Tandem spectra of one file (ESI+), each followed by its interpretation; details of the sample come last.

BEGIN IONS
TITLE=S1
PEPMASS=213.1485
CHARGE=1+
99.0441 100 C5H7O2+ loss of C7H14O
213.1485 64 C12H21O3+ precursor
119.0856 23 C9H11+ loss of C3H10O3
103.0391 21 C4H7O3+ loss of C8H14
109.1013 20 C8H13+ loss of C4H8O3
95.0856 19 C7H11+ loss of C5H10O3
91.0543 16 C7H7+ loss of C5H14O3
93.0700 14 C7H9+ loss of C5H12O3
181.1224 13 C11H17O2+ loss of CH4O
137.0962 10 C9H13O+ loss of C3H8O2
121.1012 10 C9H13+ loss of C3H8O3
81.0701 8 C6H9+ loss of C6H12O3
125.0598 8 C7H9O2+ loss of C5H12O
151.1119 5 C10H15O+ loss of C2H6O2
79.0545 5 C6H7+ loss of C6H14O3
107.0856 4 C8H11+ loss of C4H10O3
113.0598 3
141.1274 3
135.1169 3
87.0442 3
111.0805 2
85.0650 2
END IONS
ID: The ion is C12H21O3+. (p = 1.00). Retention 9.3 min.

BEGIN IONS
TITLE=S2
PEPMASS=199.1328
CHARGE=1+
199.1329 100 C11H19O3+ precursor
109.1013 34 C8H13+ loss of C3H6O3
103.0754 14 C5H11O2+ loss of C6H8O
81.0701 5 C6H9+ loss of C5H10O3
83.0857 4 C6H11+ loss of C5H8O3
95.0856 3 C7H11+ loss of C4H8O3
119.0857 3 C9H11+ loss of C2H8O3
93.0700 3 C7H9+ loss of C4H10O3
137.0963 3 C9H13O+ loss of C2H6O2
107.0855 3 C8H11+ loss of C3H8O3
91.0543 2 C7H7+ loss of C4H12O3
85.0650 2 C5H9O+ loss of C6H10O2
111.0806 2 C7H11O+ loss of C4H8O2
99.0442 2 C5H7O2+ loss of C6H12O
135.0807 1 C9H11O+ loss of C2H8O2
157.1013 1
95.0493 1 C6H7O+ loss of C5H12O2
109.0650 1 C7H9O+ loss of C4H10O2
139.0758 1 C8H11O2+ loss of C3H8O
143.0855 1
139.0394 1
97.0048 1
END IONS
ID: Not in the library, but it fragments like FA 9:2 offset by +44.0262 = +C2H4O. 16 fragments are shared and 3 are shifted. Formula C11H18O3, [M+H]+. The link is tentative. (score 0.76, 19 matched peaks). Retention 9.3 min.

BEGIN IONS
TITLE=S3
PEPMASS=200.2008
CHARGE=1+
200.2009 100 C12H26NO+ precursor
142.1227 13 C8H16NO+ loss of C4H10
182.1540 11
158.1541 8 C9H20NO+ loss of C3H6
157.1462 7
140.1434 3 C9H18N+ loss of C3H8O
81.0701 2 C6H9+ loss of C6H17NO
110.1046 2
130.1228 2 C7H16NO+ loss of C5H10
95.0856 1 C7H11+ loss of C5H15NO
84.0810 1 C5H10N+ loss of C7H16O
109.1014 1 C8H13+ loss of C4H13NO
147.1169 1
135.1172 1
116.1072 1 C6H14NO+ loss of C6H12
85.0648 1 C5H9O+ loss of C7H17N
156.1387 1 C9H18NO+ loss of C3H8
114.0914 1 C6H12NO+ loss of C6H14
165.1272 1
98.0965 1 C6H12N+ loss of C6H14O
END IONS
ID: C12H26NO+; most likely C12H25NO as [M+H]+. No structure assigned. (p = 0.92). Retention 9.4 min.

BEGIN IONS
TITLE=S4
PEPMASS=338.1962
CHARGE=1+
227.1279 100 C12H19O4+ loss of C6H9NO
191.1067 76 C12H15O2+ loss of C6H13NO3
181.1223 57 C11H17O2+ loss of C7H11NO3
163.1118 44 C11H15O+ loss of C7H13NO4
111.0441 31 C6H7O2+
209.1172 24 C12H17O3+ loss of C6H11NO2
153.1274 17 C10H17O+ loss of C8H11NO4
199.1329 17 C11H19O3+ loss of C7H9NO2
109.1012 15 C8H13+
213.1485 14 C12H21O3+ loss of C6H7NO2
127.0754 13 C7H11O2+
302.2853 11
91.0542 11 C7H7+
173.0962 11 C12H13O+ loss of C6H15NO4
135.1168 10 C10H15+
145.1012 10 C11H13+ loss of C7H15NO5
225.1485 10 C13H21O3+ loss of C5H7NO2
111.0805 8 C7H11O+
81.0701 8 C6H9+
147.1169 7 C11H15+ loss of C7H13NO5
89.0598 6
121.1012 6 C9H13+
END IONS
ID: C18H28NO5+; most likely C18H24O5 as [M+NH4]+. No structure assigned. (p = 0.99). Retention 9.6 min.

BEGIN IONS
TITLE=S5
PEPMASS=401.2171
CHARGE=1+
201.1122 100 C10H17O4+
129.0546 79 C6H9O3+
111.0441 73 C6H7O2+
147.0652 45 C6H11O4+
101.0598 39 C5H9O2+
183.1017 34 C10H15O3+
83.0493 10 C5H7O+
255.1593 7 C14H23O4+ loss of C6H10O4
401.2194 5 C20H33O8+ precursor
329.1598 4
115.0867 3
311.1495 2
END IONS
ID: The ion is C20H33O8+. (p = 1.00). Retention 9.6 min.

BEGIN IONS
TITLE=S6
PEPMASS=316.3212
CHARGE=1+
316.3226 100 C19H42NO2+ precursor
106.0863 28
88.0758 12
85.1013 3 C6H13+
95.0856 1 C7H11+
81.0701 1 C6H9+
281.2106 1
121.1014 1
102.0914 1
135.1170 1
111.0807 1
263.2009 1
109.1013 1
119.0857 1
107.0856 1
217.1958 1
143.1069 1
93.0700 1
298.1831 1
298.3061 1
235.2053 1
123.1166 1
END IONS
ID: The ion is C19H42NO2+. (p = 1.00). Retention 9.5 min.

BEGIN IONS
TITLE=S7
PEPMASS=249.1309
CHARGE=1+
249.1307 100 C15H21OS+ precursor
175.0578 39 C11H11S+ loss of C4H10O
189.0734 34 C12H13S+ loss of C3H8O
161.0421 15 C10H9S+ loss of C5H12O
231.1745 8
203.0891 8 C13H15S+ loss of C2H6O
203.1797 7
133.1013 6 C10H13+ loss of C5H8OS
231.1199 5 C15H19S+ loss of H2O
107.0857 4 C8H11+ loss of C7H10OS
121.1012 4 C9H13+ loss of C6H8OS
147.1169 4 C11H15+ loss of C4H6OS
163.0578 4 C10H11S+ loss of C5H10O
189.1637 3 C14H21+ loss of COS
119.0856 3 C9H11+ loss of C6H10OS
216.0971 3
93.0700 3 C7H9+ loss of C8H12OS
95.0856 3 C7H11+ loss of C8H10OS
161.0962 3 C11H13O+ loss of C4H8S
149.0423 3 C9H9S+ loss of C6H12O
81.0701 3 C6H9+ loss of C9H12OS
203.1434 2 C14H19O+ loss of CH2S
END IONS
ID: The ion is C15H21OS+. (p = 0.91). Retention 9.3 min.

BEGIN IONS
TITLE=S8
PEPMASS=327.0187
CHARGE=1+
309.0082 100 C15H11Cl2O3+ loss of H2O
280.9773 42 C13H7Cl2O3+ loss of C2H6O
281.0134 39 C14H11Cl2O2+ loss of CH2O2
290.9975 5 C15H9Cl2O2+ loss of 2 H2O
246.0444 5
211.0755 4
245.0370 3
245.0003 2
END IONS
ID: C15H13Cl2O4+; most likely C15H12Cl2O4 as [M+H]+. No structure assigned. (p = 0.97). Retention 9.3 min.

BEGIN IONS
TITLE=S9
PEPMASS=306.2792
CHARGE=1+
177.1275 100 C12H17O+ loss of C8H19N
130.1591 41 C8H20N+ loss of C12H16O
306.2791 40 C20H36NO+ precursor
137.0961 4
95.0856 3
119.0856 2
135.0805 2
149.1325 2
END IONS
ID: C20H36NO+; most likely C20H35NO as [M+H]+. No structure assigned. (p = 0.78). Retention 9.3 min.
Chance of each structure for C20H35NO [M+H]+: 2-tert-butyl-6-[(dibutylamino)methyl]-4-methylphenol, CCCCN(CCCC)Cc1cc(C)cc(C(C)(C)C)c1O 0.34; 2-tert-butyl-4-[(dibutylamino)methyl]-6-methylphenol, CCCCN(CCCC)Cc1cc(C)c(O)c(C(C)(C)C)c1 0.04; other 0.62

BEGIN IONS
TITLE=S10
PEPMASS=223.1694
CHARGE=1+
187.1482 100 C14H19+ loss of 2 H2O
223.1694 82 C14H23O2+ precursor
205.1588 73 C14H21O+ loss of H2O
95.0856 72 C7H11+ loss of C7H12O2
149.0235 52
107.0856 42 C8H11+ loss of C6H12O2
145.1013 41 C11H13+ loss of C3H10O2
81.0701 30 C6H9+ loss of C8H14O2
93.0700 28 C7H9+ loss of C7H14O2
131.0856 26
147.1169 25 C11H15+ loss of C3H8O2
105.0700 24 C8H9+ loss of C6H14O2
121.1012 21 C9H13+ loss of C5H10O2
97.0649 21 C6H9O+ loss of C8H14O
161.1326 20 C12H17+ loss of C2H6O2
99.0805 20 C6H11O+ loss of C8H12O
159.1170 19 C12H15+ loss of C2H8O2
109.1013 18 C8H13+ loss of C6H10O2
111.0805 17 C7H11O+ loss of C7H12O
123.0805 17 C8H11O+ loss of C6H12O
85.0649 16 C5H9O+ loss of C9H14O
119.0856 14 C9H11+ loss of C5H12O2
END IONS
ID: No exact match. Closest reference: 5-hydroxyculmorin, CC1(C)C(O)CCC2(C)C3C(O)CC2(C)C(O)C31 ([M+H-H2O]+ 237.1849), shifted by -14.0157 (-CH2). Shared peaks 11, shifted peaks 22. That gives C14H23O2+. The link is tentative. Retention 9.3 min.

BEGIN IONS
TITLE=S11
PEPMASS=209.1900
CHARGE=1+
209.1899 100 C14H25O+ precursor
109.1013 66 C8H13+ loss of C6H12O
135.1168 56 C10H15+ loss of C4H10O
93.0700 45 C7H9+ loss of C7H16O
95.0856 40 C7H11+ loss of C7H14O
121.1012 38 C9H13+ loss of C5H12O
107.0855 32 C8H11+ loss of C6H14O
85.0650 26 C5H9O+ loss of C9H16
191.1795 24 C14H23+ loss of H2O
151.1483 22 C11H19+ loss of C3H6O
153.1275 17 C10H17O+ loss of C4H8
149.1326 17 C11H17+ loss of C3H8O
81.0701 17 C6H9+ loss of C8H16O
125.0962 16 C8H13O+ loss of C6H12
133.1012 15
123.1169 14 C9H15+ loss of C5H10O
83.0857 13 C6H11+ loss of C8H14O
191.1429 12
131.0855 10
151.1118 10 C10H15O+ loss of C4H10
173.1325 9
111.0805 9 C7H11O+ loss of C7H14
END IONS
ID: The ion is C14H25O+. (p = 1.00). Retention 9.8 min.

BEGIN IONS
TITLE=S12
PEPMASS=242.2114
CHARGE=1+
242.2115 100 C14H28NO2+ precursor
210.1853 29 C13H24NO+ loss of CH4O
95.0855 27 C7H11+ loss of C7H17NO2
109.1012 18 C8H13+ loss of C6H15NO2
81.0700 17 C6H9+ loss of C8H19NO2
175.1481 13 C13H19+ loss of CH9NO2
225.1850 11 C14H25O2+ loss of NH3
83.0857 10 C6H11+ loss of C8H17NO2
93.0699 9 C7H9+ loss of C7H19NO2
133.1012 9 C10H13+ loss of C4H15NO2
119.0856 7 C9H11+ loss of C5H17NO2
97.1012 5 C7H13+ loss of C7H15NO2
193.1587 5 C13H21O+ loss of CH7NO
107.0855 5 C8H11+ loss of C6H17NO2
147.1169 5 C11H15+ loss of C3H13NO2
105.0699 4 C8H9+ loss of C6H19NO2
91.0542 4 C7H7+ loss of C7H21NO2
79.0544 4 C6H7+ loss of C8H21NO2
192.1738 4
97.0648 3 C6H9O+ loss of C8H19NO
111.0805 3 C7H11O+ loss of C7H17NO
149.1325 3 C11H17+ loss of C3H11NO2
END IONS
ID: The ion is C14H28NO2+. (p = 1.00). Retention 9.4 min.

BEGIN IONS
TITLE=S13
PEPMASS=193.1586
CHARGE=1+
193.1588 100 C13H21O+ precursor
175.1482 99 C13H19+ loss of H2O
120.0525 56
95.0855 50 C7H11+ loss of C6H10O
133.1012 41 C10H13+ loss of C3H8O
119.0856 37 C9H11+ loss of C4H10O
81.0701 33 C6H9+ loss of C7H12O
119.0492 29
109.1012 28 C8H13+ loss of C5H8O
93.0699 26 C7H9+ loss of C6H12O
147.1169 23 C11H15+ loss of C2H6O
107.0855 22 C8H11+ loss of C5H10O
149.1325 22 C11H17+ loss of C2H4O
105.0699 20 C8H9+ loss of C5H12O
135.1168 17 C10H15+ loss of C3H6O
91.0542 16 C7H7+ loss of C6H14O
121.1012 13 C9H13+ loss of C4H8O
79.0545 10 C6H7+ loss of C7H14O
111.0804 8 C7H11O+ loss of C6H10
97.0648 7 C6H9O+ loss of C7H12
137.0961 7 C9H13O+ loss of C4H8
123.0805 6 C8H11O+ loss of C5H10
END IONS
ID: The ion is C13H21O+. Possibly formed in the source. (p = 1.00). Retention 9.4 min.

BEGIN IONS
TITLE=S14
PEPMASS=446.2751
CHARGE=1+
149.0962 100 C10H13O+
167.1068 72 C10H15O2+
131.0856 70 C10H11+
107.0856 55 C8H11+
295.0193 38
446.2757 31 C22H40NO8+ precursor
201.1121 26 C10H17O4+
121.1013 23 C9H13+
277.0086 22
109.0649 20 C7H9O+
105.0700 20 C8H9+
401.2174 14 C20H33O8+ loss of C2H7N
129.0547 12 C6H9O3+
93.0700 11 C7H9+
79.0545 10 C6H7+
111.0441 8 C6H7O2+
85.0649 8 C5H9O+
207.1379 7 C13H19O2+
151.1119 7 C10H15O+
183.1018 7 C10H15O3+
91.0542 7 C7H7+
99.0442 7 C5H7O2+
END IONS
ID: C22H40NO8+; most likely C22H36O8 as [M+NH4]+. No structure assigned. (p = 0.95). Retention 9.6 min.

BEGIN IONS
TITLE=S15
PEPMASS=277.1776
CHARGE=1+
277.1774 100 C15H26NaO3+ precursor
131.0856 14 C10H11+ loss of C5H15NaO3
189.0734 11
107.0856 9 C8H11+ loss of C7H15NaO3
259.1702 8
105.0700 8 C8H9+ loss of C7H17NaO3
149.0963 7 C10H13O+ loss of C5H13NaO2
121.1011 6 C9H13+ loss of C6H13NaO3
95.0855 6 C7H11+ loss of C8H15NaO3
119.0856 5 C9H11+ loss of C6H15NaO3
81.0700 5 C6H9+ loss of C9H17NaO3
93.0700 5 C7H9+ loss of C8H17NaO3
109.1013 4 C8H13+ loss of C7H13NaO3
133.1012 4 C10H13+ loss of C5H13NaO3
147.1169 4 C11H15+ loss of C4H11NaO3
231.1747 4
157.0500 4
171.1169 4 C13H15+ loss of C2H11NaO3
145.1014 4 C11H13+ loss of C4H13NaO3
159.1170 4 C12H15+ loss of C3H11NaO3
203.0888 4
91.0542 3 C7H7+ loss of C8H19NaO3
END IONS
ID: The ion is C15H26NaO3+. Another ion of the same compound would help confirm this. (p = 0.98). Retention 9.8 min.

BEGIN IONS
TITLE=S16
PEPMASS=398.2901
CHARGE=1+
154.1227 100 C9H16NO+
172.1333 41 C9H18NO2+
362.2691 10 C22H36NO3+ loss of 2 H2O
109.1013 9 C8H13+
107.0856 6 C8H11+
380.2805 5 C22H38NO4+ loss of H2O
167.1067 4 C10H15O2+
137.0961 4
85.0649 4
93.0700 3
95.0856 3
226.1805 3
149.0961 3
81.0700 3
119.0856 3
109.0649 3
131.0856 2
247.0329 2
121.1013 2
91.0542 2
END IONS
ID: C22H40NO5+; most likely C22H39NO5 as [M+H]+. No structure assigned. (p = 0.98). Retention 9.5 min.
Chance of each structure for C22H39NO5 [M+H]+: O=C(O)CCCCCCCCCCCC(=O)NCC1(CC(=O)O)CCCCC1 (in silico) 0.10; other 0.90

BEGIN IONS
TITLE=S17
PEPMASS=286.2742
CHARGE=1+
268.2636 100 C17H34NO+ loss of H2O
153.0911 36
100.0757 15 C5H10NO+ loss of C12H26O
269.1750 12
151.1118 9 C10H15O+ loss of C7H21NO
86.0602 6 C4H8NO+
142.1228 6 C8H16NO+ loss of C9H20O
125.0961 4 C8H13O+ loss of C9H23NO
256.0527 3
195.1015 3
241.1620 2
251.1643 2
END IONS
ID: C17H36NO2+; most likely C17H35NO2 as [M+H]+. No structure assigned. (p = 0.85). Retention 9.3 min.

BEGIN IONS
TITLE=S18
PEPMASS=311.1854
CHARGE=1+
209.1172 100 C12H17O3+ loss of C5H10O2
237.1121 76 C13H17O4+ loss of C4H10O
103.0753 35 C5H11O2+
199.0730 17
255.1227 14 C13H19O5+ loss of C4H8
153.0546 9 C8H9O3+ loss of C9H18O2
293.1749 6 C17H25O4+ loss of H2O
311.1849 5 C17H27O5+ precursor
191.1066 5 C12H15O2+ loss of C5H12O3
111.0440 5 C6H7O2+
181.0495 4 C9H9O4+ loss of C8H18O
181.1222 3
END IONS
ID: Ion formula probably C17H27O5+. (p = 0.83). Retention 9.3 min.

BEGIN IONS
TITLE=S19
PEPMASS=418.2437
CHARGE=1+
201.1121 100 C10H17O4+
325.0296 66
129.0546 52 C6H9O3+
111.0440 45 C6H7O2+
147.0652 31 C6H11O4+
401.2172 27 C20H33O8+ loss of NH3
183.1016 26 C10H15O3+
101.0597 20 C5H9O2+
86.0363 17
127.0753 13 C7H11O2+
329.1596 11 C16H25O7+ loss of C4H11NO
99.0440 10 C5H7O2+
113.0597 10 C6H9O2+
170.1301 9
255.1590 6 C14H23O4+ loss of C6H13NO4
103.0753 5 C5H11O2+
83.0492 5 C5H7O+
107.0855 5 C8H11+
311.1491 3
141.0910 3
87.0441 2
151.1118 2
END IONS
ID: The ion is C20H36NO8+. (p = 0.98). Retention 9.7 min.

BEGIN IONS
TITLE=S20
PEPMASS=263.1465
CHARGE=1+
263.1464 100 C16H23OS+ precursor
189.0733 25 C12H13S+ loss of C4H10O
175.0576 22 C11H11S+ loss of C5H12O
203.0889 16 C13H15S+ loss of C3H8O
161.0420 8 C10H9S+ loss of C6H14O
163.0576 5 C10H11S+ loss of C6H12O
217.1047 5 C14H17S+ loss of C2H6O
177.0733 3 C11H13S+ loss of C5H10O
149.0420 3 C9H9S+ loss of C7H14O
83.0856 3 C6H11+ loss of C10H12OS
246.1436 3 C16H22S+•
173.1325 3 C13H17+ loss of C3H6OS
245.1345 3
151.0576 2 C9H11S+ loss of C7H12O
95.0855 2 C7H11+ loss of C9H12OS
107.0855 2 C8H11+ loss of C8H12OS
245.1902 2
167.0524 2 C9H11OS+ loss of C7H12
121.1012 2 C9H13+ loss of C7H10OS
212.1561 2
216.0967 2
81.0701 2 C6H9+ loss of C10H14OS
END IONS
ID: The ion is C16H23OS+. (p = 0.91). Retention 9.7 min.

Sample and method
Source given for the study: environmental samples
Acquired on: Q Exactive
Study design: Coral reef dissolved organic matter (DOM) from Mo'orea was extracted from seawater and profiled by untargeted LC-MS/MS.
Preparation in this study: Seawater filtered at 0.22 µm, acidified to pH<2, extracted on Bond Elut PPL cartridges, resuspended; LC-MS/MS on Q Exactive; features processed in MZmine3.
Setting: coral reef, Mo'orea
Method: Q Exactive LC-MS/MS, PPL extract
Material: seawater DOM (PPL extract)
Project: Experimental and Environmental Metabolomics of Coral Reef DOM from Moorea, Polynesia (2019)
